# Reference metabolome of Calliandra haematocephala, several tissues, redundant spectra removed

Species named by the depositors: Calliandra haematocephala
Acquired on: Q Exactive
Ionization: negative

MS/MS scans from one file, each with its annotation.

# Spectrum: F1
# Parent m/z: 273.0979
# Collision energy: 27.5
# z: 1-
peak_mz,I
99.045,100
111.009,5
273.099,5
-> C12H17O7-; most likely C12H18O7 as [M-H]-. No structure assigned. Class: Organooxygen compounds. Estimated probability 0.97.
Candidates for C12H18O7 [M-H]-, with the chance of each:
CCC=CC(=O)OC1CC(O)(C(=O)O)CC(O)C1O (in silico): 8%
CC=C(C)C(=O)OC1CC(O)(C(=O)O)CC(O)C1O (in silico): 8%
CC=CC(=O)OC1C(O)CC(O)(C(=O)OC)CC1O: 4%
none of these: 80%
Annotated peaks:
99.045 = C5H7O2-
111.009 = C5H3O3-
273.099 = C12H17O7- precursor

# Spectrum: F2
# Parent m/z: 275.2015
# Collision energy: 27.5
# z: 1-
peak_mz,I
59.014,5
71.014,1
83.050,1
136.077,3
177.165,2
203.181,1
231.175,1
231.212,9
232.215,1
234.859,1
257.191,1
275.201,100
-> Ion formula C18H27O2-; adduct and structure open. Class: Fatty Acyls. Estimated probability 1.00.
Annotated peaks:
59.014 = C2H3O2-
71.014 = C3H3O2-
83.050 = C5H7O-
177.165 = C13H21-
203.181 = C15H23-
231.175 = C16H23O-
231.212 = C17H27-
257.191 = C18H25O-
275.201 = C18H27O2- precursor

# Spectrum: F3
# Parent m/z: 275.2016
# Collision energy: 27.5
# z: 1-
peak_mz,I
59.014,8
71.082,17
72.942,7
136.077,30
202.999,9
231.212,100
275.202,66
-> Ion formula C18H27O2-; adduct and structure open. Class: Fatty Acyls. Estimated probability 1.00.
Annotated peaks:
59.014 = C2H3O2-
231.212 = C17H27-
275.202 = C18H27O2- precursor
